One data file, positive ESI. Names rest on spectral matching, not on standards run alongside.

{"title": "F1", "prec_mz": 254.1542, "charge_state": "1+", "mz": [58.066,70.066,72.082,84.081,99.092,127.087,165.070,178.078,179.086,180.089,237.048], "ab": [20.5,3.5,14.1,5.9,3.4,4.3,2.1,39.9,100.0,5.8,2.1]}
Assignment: Composition C17H20NO+; not identified further. Elutes at 499 s. Energy setting: 55.
Assigned peaks: 179.086: C14H11+ loss of C3H9NO; 178.078: C14H10+•; 84.081: C5H10N+ loss of C12H10O; 72.082: C4H10N+ loss of C13H10O; 58.066: C3H8N+ loss of C14H12O

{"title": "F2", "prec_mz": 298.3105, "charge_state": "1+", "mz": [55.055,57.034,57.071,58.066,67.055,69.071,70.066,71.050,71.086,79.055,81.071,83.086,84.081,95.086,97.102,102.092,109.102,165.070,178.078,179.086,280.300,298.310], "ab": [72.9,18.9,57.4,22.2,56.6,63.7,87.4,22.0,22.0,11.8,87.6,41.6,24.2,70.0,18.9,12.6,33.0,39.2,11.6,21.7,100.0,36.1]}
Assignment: C19H40NO+; most likely C19H39NO as [M+H]+. No structure assigned. Elutes at 522 s. Energy setting: 55.
Assigned peaks: 298.310: precursor; 280.300: C19H38N+ loss of H2O; 109.102: C8H13+ loss of C11H27NO; 102.092: C5H12NO+ loss of C14H28; 97.102: C7H13+; 95.086: C7H11+; 84.081: C5H10N+; 83.086: C6H11+; 81.071: C6H9+; 79.055: C6H7+; 71.086: C5H11+; 71.050: C4H7O+; 70.066: C4H8N+; 69.071: C5H9+; 67.055: C5H7+; 58.066: C3H8N+; 57.071: C4H9+; 57.034: C3H5O+; 55.055: C4H7+

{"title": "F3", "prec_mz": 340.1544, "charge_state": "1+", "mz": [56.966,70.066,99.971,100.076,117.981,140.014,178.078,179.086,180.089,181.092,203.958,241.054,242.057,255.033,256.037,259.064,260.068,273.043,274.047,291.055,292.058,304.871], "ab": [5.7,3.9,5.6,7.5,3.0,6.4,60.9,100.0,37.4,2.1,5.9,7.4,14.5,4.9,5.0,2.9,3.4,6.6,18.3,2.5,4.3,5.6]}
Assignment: Composition C20H22NO4+; not identified further. Class: Fluorenes. Elutes at 513 s. Energy setting: 55.
Assigned peaks: 179.086: C14H11+ loss of C6H11NO4; 178.078: C14H10+•; 100.076: C5H10NO+

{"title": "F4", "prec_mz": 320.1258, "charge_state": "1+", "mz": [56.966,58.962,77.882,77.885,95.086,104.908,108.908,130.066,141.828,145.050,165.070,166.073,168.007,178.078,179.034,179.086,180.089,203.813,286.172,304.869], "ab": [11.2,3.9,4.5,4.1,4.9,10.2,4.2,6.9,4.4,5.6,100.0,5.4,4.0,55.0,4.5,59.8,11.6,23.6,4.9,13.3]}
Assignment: Composition C18H19NNaO3+; not identified further. Class: Fluorenes. Another ion of the same compound would help confirm this. Elutes at 497 s. Energy setting: 55.
Assigned peaks: 179.086: C14H11+ loss of C4H8NNaO3; 178.078: C14H10+•; 165.070: C13H9+ loss of C5H10NNaO3; 130.066: C9H8N+ loss of C9H11NaO3; 95.086: C7H11+

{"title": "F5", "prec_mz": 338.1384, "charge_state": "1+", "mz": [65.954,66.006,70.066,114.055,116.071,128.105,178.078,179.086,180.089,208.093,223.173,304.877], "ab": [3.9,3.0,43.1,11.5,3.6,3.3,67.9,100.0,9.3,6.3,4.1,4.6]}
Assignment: Composition C20H20NO4+; not identified further. Class: Fluorenes. Elutes at 524 s. Energy setting: 55.
Assigned peaks: 179.086: C14H11+ loss of C6H9NO4; 178.078: C14H10+•; 114.055: C5H8NO2+; 70.066: C4H8N+

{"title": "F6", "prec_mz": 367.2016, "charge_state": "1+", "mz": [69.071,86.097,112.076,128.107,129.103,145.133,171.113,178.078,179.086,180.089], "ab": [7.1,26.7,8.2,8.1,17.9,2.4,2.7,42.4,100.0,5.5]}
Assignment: C22H27N2O3+; most likely C22H26N2O3 as [M+H]+. No structure assigned. Class: Fluorenes. Elutes at 501 s. Energy setting: 55.
Assigned peaks: 179.086: C14H11+ loss of C8H16N2O3; 178.078: C14H10+•; 129.103: C6H13N2O+; 128.107: C7H14NO+; 112.076: C6H10NO+; 86.097: C5H12N+; 69.071: C5H9+
Possible structures for C22H26N2O3 [M+H]+ (probability): CC(=O)NCCCCCNC(=O)OCC1c2ccccc2-c2ccccc21 (in silico) 0.22; not listed 0.78

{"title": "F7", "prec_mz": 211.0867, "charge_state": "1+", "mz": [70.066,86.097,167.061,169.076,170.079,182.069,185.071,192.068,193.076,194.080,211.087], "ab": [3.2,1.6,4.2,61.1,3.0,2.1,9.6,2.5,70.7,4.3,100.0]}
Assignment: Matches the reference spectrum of 1-acetyl beta carboline. Formula C13H10N2O, ion [M+H]+, structure CC(=O)c1nccc2c1[nH]c1ccccc12. Elutes at 496 s. Energy setting: 55.
Assigned peaks: 211.087: precursor; 193.076: C13H9N2+ loss of H2O; 185.071: C11H9N2O+ loss of C2H2; 169.076: C11H9N2+ loss of C2H2O; 167.061: C11H7N2+ loss of C2H4O

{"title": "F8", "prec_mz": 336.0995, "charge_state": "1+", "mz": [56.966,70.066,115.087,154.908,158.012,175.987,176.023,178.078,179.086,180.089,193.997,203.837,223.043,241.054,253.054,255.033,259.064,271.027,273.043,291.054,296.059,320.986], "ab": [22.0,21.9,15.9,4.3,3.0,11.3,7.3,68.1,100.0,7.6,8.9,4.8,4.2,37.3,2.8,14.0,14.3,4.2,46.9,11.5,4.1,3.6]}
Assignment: Composition C18H19KNO3+; not identified further. Class: Fluorenes. Another ion of the same compound would help confirm this. Elutes at 491 s. Energy setting: 55.
Assigned peaks: 179.086: C14H11+ loss of C4H8KNO3; 178.078: C14H10+•; 175.987: C7H5KO3+•; 70.066: C4H8N+

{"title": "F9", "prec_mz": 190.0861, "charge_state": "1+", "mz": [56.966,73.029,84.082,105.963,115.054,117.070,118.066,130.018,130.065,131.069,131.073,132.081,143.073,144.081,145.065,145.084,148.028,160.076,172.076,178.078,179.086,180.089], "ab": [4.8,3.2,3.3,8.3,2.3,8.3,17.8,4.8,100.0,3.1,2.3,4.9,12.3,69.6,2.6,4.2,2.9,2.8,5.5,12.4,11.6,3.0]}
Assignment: C11H12NO2+; most likely C11H11NO2 as [M+H]+. No structure assigned. Elutes at 491 s. Energy setting: 55.
Assigned peaks: 172.076: C11H10NO+ loss of H2O; 144.081: C10H10N+ loss of CH2O2; 143.073: C10H9N+•; 132.081: C9H10N+ loss of C2H2O2; 130.065: C9H8N+ loss of C2H4O2; 118.066: C8H8N+ loss of C3H4O2; 117.070: C9H9+ loss of C2H3NO2
Possible structures for C11H11NO2 [M+H]+ (probability): 2-hydroxy-3-(1H-indol-3-yl)propanal, O=CC(O)Cc1c[nH]c2ccccc12 0.12; 2-hydroxy-3-(1H-indol-2-yl)propanal, O=CC(O)Cc1cc2ccccc2[nH]1 0.05; not listed 0.83

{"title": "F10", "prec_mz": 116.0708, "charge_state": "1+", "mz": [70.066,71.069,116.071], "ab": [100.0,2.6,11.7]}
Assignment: Composition C5H10NO2+; not identified further. May be an in-source fragment. Elutes at 524 s. Energy setting: 55.
Assigned peaks: 116.071: precursor; 70.066: C4H8N+ loss of CH2O2

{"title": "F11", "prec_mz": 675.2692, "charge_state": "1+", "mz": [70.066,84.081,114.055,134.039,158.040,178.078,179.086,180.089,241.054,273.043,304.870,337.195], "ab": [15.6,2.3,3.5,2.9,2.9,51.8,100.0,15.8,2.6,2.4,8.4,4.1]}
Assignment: Best formula C31H37F3N8O4S as [M+H]+; not identified further. Elutes at 520 s. Energy setting: 55.
Assigned peaks: 178.078: C9H9FN3+; 70.066: C4H8N+

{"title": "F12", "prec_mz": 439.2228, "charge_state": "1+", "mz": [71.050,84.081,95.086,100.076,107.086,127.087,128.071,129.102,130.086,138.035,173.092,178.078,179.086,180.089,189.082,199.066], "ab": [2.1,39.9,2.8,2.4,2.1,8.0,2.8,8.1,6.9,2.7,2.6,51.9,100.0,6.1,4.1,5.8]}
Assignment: C25H31N2O5+; most likely C25H30N2O5 as [M+H]+. No structure assigned. Elutes at 518 s. Energy setting: 55.
Assigned peaks: 179.086: C14H11+; 178.078: C14H10+•; 130.086: C6H12NO2+; 129.102: C6H13N2O+; 127.087: C6H11N2O+; 84.081: C5H10N+

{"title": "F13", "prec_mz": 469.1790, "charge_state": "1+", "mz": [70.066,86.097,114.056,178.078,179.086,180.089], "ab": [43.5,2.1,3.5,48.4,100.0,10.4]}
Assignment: Composition C25H29N2O5S+; not identified further. Elutes at 525 s. Energy setting: 55.
Assigned peaks: 70.066: C4H8N+

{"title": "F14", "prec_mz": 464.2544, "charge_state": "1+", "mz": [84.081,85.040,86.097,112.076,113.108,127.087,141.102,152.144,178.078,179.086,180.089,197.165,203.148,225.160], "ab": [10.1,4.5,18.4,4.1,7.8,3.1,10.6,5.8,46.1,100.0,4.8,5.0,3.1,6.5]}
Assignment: Ion formula probably C27H34N3O4+. Elutes at 510 s. Energy setting: 55.
Assigned peaks: 225.160: C12H21N2O2+; 197.165: C11H21N2O+; 179.086: C14H11+; 178.078: C14H10+•; 152.144: C10H18N+; 141.102: C7H13N2O+; 113.108: C6H13N2+; 112.076: C6H10NO+; 86.097: C5H12N+; 85.040: C3H5N2O+; 84.081: C5H10N+

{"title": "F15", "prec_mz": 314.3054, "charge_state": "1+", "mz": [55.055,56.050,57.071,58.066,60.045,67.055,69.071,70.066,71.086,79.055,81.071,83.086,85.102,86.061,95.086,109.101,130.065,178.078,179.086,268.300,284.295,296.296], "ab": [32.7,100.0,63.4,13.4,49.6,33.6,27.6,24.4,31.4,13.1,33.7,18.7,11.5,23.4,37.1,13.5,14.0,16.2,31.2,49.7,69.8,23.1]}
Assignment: Composition C19H40NO2+; not identified further. Elutes at 502 s. Energy setting: 55.
Assigned peaks: 296.296: C19H38NO+ loss of H2O; 284.295: C18H38NO+ loss of CH2O; 268.300: C18H38N+ loss of CH2O2; 109.101: C8H13+; 95.086: C7H11+; 86.061: C4H8NO+; 85.102: C6H13+; 83.086: C6H11+; 81.071: C6H9+; 79.055: C6H7+; 71.086: C5H11+; 70.066: C4H8N+; 69.071: C5H9+; 67.055: C5H7+; 60.045: C2H6NO+; 58.066: C3H8N+; 57.071: C4H9+; 56.050: C3H6N+; 55.055: C4H7+

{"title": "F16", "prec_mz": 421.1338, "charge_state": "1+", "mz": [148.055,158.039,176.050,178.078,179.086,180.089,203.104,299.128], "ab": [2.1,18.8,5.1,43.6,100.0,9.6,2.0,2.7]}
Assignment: Unassigned. Elutes at 517 s. Energy setting: 55.

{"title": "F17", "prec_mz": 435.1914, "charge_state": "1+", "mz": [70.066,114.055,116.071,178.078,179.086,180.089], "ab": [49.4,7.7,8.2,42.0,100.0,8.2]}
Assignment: Composition C25H27N2O5+; not identified further. Class: Fluorenes. Elutes at 496 s. Energy setting: 55.
Assigned peaks: 179.086: C14H11+; 178.078: C14H10+•; 116.071: C5H10NO2+; 114.055: C5H8NO2+; 70.066: C4H8N+

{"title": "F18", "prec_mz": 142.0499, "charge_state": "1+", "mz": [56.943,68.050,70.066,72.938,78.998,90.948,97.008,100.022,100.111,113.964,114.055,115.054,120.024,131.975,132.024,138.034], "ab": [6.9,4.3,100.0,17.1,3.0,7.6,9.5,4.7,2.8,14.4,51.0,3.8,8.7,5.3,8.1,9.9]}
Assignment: Composition C6H8NO3+; not identified further. Elutes at 519 s. Energy setting: 55.
Assigned peaks: 114.055: C5H8NO2+ loss of CO; 70.066: C4H8N+ loss of C2O3; 68.050: C4H6N+ loss of C2H2O3
Possible structures (probability): pyrrolidine-1,2-dicarboxylic acid, O=C(O)C1CCCN1C(=O)O as [M+H-H2O]+ 0.19; 5,6,7,7a-tetrahydropyrrolo[1,2-c][1,3]oxazole-1,3-dione, O=C1OC(=O)N2CCCC12 as [M+H]+ 0.05; not listed 0.76

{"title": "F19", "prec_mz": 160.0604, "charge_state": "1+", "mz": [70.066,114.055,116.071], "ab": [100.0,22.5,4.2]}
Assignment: C6H10NO4+; most likely C6H9NO4 as [M+H]+. No structure assigned. Class: Carboxylic acids and derivatives. Elutes at 523 s. Energy setting: 55.
Assigned peaks: 116.071: C5H10NO2+ loss of CO2; 114.055: C5H8NO2+ loss of CH2O2; 70.066: C4H8N+ loss of C2H2O4
Possible structures for C6H9NO4 [M+H]+ (probability): pyrrolidine-1,2-dicarboxylic acid, O=C(O)C1CCCN1C(=O)O 0.43; O=COC(=O)OC1CCCN1 (in silico) 0.03; not listed 0.54

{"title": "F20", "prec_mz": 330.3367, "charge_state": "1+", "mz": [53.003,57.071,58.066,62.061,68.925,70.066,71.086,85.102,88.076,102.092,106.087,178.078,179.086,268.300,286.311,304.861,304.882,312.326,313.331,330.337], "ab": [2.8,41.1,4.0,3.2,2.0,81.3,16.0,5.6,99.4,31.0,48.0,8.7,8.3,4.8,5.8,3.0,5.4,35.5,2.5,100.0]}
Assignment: Composition C20H44NO2+; not identified further. Elutes at 498 s. Energy setting: 55.
Assigned peaks: 330.337: precursor; 286.311: C18H40NO+ loss of C2H4O; 268.300: C18H38N+ loss of C2H6O2; 85.102: C6H13+; 71.086: C5H11+; 57.071: C4H9+

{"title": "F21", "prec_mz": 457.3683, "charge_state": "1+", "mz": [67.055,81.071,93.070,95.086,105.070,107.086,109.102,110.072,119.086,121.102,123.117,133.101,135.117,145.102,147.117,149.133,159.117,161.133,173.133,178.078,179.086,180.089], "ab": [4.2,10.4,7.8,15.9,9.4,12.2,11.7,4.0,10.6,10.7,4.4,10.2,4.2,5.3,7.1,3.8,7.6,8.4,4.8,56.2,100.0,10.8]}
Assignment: Composition C30H49O3+; not identified further. Class: Prenol lipids. Elutes at 509 s. Energy setting: 55.
Assigned peaks: 179.086: C14H11+; 178.078: C14H10+•; 173.133: C13H17+; 161.133: C12H17+; 159.117: C12H15+; 147.117: C11H15+; 145.102: C11H13+; 135.117: C10H15+; 133.101: C10H13+; 123.117: C9H15+; 121.102: C9H13+; 119.086: C9H11+; 109.102: C8H13+; 107.086: C8H11+; 105.070: C8H9+; 95.086: C7H11+; 93.070: C7H9+; 81.071: C6H9+; 67.055: C5H7+

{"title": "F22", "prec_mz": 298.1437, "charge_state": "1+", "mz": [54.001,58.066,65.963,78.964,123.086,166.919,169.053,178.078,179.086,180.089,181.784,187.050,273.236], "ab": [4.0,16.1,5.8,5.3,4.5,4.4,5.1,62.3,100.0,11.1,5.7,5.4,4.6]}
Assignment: Composition C18H20NO3+; not identified further. Class: Fluorenes. Elutes at 496 s. Energy setting: 55.
Assigned peaks: 179.086: C14H11+ loss of C4H9NO3; 178.078: C14H10+•; 58.066: C3H8N+
Possible structures (probability): 9H-fluoren-9-ylmethyl N-(1-hydroxypropan-2-yl)carbamate, CC(CO)NC(=O)OCC1c2ccccc2-c2ccccc21 as [M+H]+ 0.13; 9H-fluoren-9-ylmethyl prop-2-enyl carbonate, C=CCOC(=O)OCC1c2ccccc2-c2ccccc21 as [M+NH4]+ 0.08; not listed 0.79

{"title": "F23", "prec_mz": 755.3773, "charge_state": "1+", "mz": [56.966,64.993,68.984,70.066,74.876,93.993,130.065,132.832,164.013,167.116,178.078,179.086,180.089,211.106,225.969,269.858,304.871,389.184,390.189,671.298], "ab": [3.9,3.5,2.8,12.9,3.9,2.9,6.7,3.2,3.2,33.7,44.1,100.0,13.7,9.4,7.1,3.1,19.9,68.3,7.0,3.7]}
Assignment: C44H52N4NaO6+; most likely C22H26N2O3 as [2M+Na]+. No structure assigned. Class: Fluorenes. Another ion of the same compound would help confirm this. Elutes at 498 s. Energy setting: 55.
Assigned peaks: 389.184: C19H25N4O5+; 211.106: C8H16N2NaO3+; 179.086: C14H11+; 178.078: C14H10+•; 167.116: C7H16N2NaO+; 130.065: C9H8N+; 70.066: C4H8N+

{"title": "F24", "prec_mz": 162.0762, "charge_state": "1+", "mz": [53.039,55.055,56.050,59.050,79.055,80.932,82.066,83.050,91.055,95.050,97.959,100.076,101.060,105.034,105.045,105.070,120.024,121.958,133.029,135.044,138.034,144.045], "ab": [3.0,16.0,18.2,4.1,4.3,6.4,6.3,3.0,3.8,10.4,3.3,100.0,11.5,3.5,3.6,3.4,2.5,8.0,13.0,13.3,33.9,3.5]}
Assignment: C6H12NO4+; most likely C6H11NO4 as [M+H]+. No structure assigned. Elutes at 511 s. Energy setting: 55.
Assigned peaks: 101.060: C5H9O2+ loss of CH3NO2; 100.076: C5H10NO+ loss of CH2O3; 82.066: C5H8N+ loss of CH4O4; 59.050: C3H7O+ loss of C3H5NO3; 56.050: C3H6N+ loss of C3H6O4; 55.055: C4H7+ loss of C2H5NO4
Possible structures for C6H11NO4 [M+H]+ (probability): 5-(carboxyamino)pentanoic acid, O=C(O)CCCCNC(=O)O 0.18; not listed 0.82

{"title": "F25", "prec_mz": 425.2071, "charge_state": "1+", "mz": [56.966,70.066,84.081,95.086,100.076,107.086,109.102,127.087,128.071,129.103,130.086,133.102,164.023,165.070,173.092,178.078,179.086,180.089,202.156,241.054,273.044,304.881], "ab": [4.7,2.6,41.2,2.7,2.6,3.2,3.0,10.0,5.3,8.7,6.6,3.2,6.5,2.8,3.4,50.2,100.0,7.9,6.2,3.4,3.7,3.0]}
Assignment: C24H29N2O5+; most likely C24H28N2O5 as [M+H]+. No structure assigned. Class: Fluorenes. Elutes at 493 s. Energy setting: 55.
Assigned peaks: 179.086: C14H11+; 178.078: C14H10+•; 130.086: C6H12NO2+; 129.103: C6H13N2O+; 128.071: C6H10NO2+; 127.087: C6H11N2O+; 84.081: C5H10N+

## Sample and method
Organism or sample type: Bacteroides thetaiotaomicron
Acquired on: Thermo Q-Exactive HF
Material: microbial cells
Time: 24 h
Treatment: 13C-labelled inulin tracer
Method: Fmoc-derivatization-LC-HRMS
Strain: ATCC 29148
Sample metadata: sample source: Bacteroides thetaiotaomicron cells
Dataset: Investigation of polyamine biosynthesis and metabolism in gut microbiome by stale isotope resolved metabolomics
